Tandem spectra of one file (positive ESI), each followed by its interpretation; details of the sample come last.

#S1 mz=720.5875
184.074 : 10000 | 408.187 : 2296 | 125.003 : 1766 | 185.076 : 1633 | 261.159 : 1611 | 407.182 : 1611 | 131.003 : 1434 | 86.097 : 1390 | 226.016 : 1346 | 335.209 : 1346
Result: [M+H]+ of PC O-32:0, C40H82NO7P (rule-based lipid annotation). RT = 414 s.
Fragment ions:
m/z 86.097 C5H12N+

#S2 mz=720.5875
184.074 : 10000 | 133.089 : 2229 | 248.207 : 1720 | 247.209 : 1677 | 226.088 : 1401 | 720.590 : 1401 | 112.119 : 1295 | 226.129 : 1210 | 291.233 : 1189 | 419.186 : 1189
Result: Lipid: PC O-32:0 (C40H82NO7P, [M+H]+). RT = 436 s.
Fragment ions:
m/z 720.590 C40H83NO7P+ (precursor)
m/z 291.233 C19H31O2+

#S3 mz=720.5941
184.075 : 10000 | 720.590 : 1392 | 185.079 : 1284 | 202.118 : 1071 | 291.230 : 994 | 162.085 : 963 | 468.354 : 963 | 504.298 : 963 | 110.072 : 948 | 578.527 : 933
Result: Level 3: PC O-32:0 | C40H82NO7P | [M+H]+. Sum composition; the individual chains are not resolved. RT = 432 s.
Fragment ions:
m/z 720.590 C40H83NO7P+ (precursor)
m/z 578.527 C33H73NO4P+ (C7H10O3 lost)
m/z 291.230 C19H31O2+

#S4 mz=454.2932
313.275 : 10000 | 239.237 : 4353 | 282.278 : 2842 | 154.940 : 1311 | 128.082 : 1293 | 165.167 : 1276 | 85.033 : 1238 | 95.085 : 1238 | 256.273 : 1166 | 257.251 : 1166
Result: Ion formula C21H45NO7P+; adduct and structure open. RT = 403 s.
Fragment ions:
m/z 313.275 C19H37O3+ (C2H8NO4P lost)
m/z 282.278 C18H36NO+ (C3H9O6P lost)
m/z 239.237 C16H31O+
m/z 95.085 C7H11+

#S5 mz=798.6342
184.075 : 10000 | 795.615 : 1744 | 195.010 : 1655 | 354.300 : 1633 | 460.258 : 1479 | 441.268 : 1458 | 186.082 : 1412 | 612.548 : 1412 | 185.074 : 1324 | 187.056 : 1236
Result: Level 3: PC O-38:3 | C46H88NO7P | [M+H]+. Sum composition; the individual chains are not resolved. RT = 430 s.
Fragment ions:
m/z 612.548 C37H75NO3P+ (C9H14O4 lost)
m/z 354.300 C21H40NO3+

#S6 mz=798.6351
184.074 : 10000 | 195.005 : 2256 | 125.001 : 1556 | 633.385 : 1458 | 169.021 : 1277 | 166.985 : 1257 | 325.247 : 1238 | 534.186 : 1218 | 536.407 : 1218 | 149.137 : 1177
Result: Level 3: PC O-38:3 | C46H88NO7P | [M+H]+. RT = 433 s.
Fragment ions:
m/z 536.407 C28H59NO6P+
m/z 195.005 C5H8O6P+
m/z 184.074 C5H15NO4P+
m/z 125.001 C2H6O4P+

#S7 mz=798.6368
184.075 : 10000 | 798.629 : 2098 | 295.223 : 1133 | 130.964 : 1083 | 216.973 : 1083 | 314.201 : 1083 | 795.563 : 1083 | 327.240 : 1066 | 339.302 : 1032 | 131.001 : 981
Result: ether phosphatidylcholine; PC O-38:3; C46H88NO7P; [M+H]+. Sum composition; the individual chains are not resolved. RT = 439 s.
Fragment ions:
m/z 798.629 C46H89NO7P+ (precursor)
m/z 339.302 C25H39+

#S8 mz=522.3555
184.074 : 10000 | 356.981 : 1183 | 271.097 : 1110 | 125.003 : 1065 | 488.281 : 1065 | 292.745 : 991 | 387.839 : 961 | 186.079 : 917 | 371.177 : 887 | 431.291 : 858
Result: Ion formula C26H53NO7P+; adduct and structure open. Likely class: Glycerophospholipids. RT = 409 s.
Fragment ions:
m/z 431.291 C23H44O5P+ (C3H9NO2 lost)
m/z 184.074 C5H15NO4P+

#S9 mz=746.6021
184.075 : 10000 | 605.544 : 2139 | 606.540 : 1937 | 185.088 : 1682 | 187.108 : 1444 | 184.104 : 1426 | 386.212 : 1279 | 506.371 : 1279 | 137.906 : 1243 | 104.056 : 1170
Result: Level 3: PC O-34:1 | C42H84NO7P | [M+H]+. RT = 404 s

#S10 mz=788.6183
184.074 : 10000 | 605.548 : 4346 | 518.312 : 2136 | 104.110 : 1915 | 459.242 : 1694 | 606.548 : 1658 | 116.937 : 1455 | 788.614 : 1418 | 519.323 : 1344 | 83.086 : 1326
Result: Lipid: PC 36:1 (C44H86NO8P, [M+H]+). RT = 405 s.
Fragment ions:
m/z 788.614 C44H87NO8P+ (precursor)
m/z 605.548 C39H73O4+ (C5H14NO4P lost)
m/z 184.074 C5H15NO4P+
m/z 83.086 C6H11+

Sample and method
Species named by the depositors: Homo sapiens
Mass spectrometer: maXis
Preparation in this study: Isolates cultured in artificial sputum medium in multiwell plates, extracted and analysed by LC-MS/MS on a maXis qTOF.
Material: culture
Medium: artificial sputum medium
Title: CF Strains ASM Media
Accession: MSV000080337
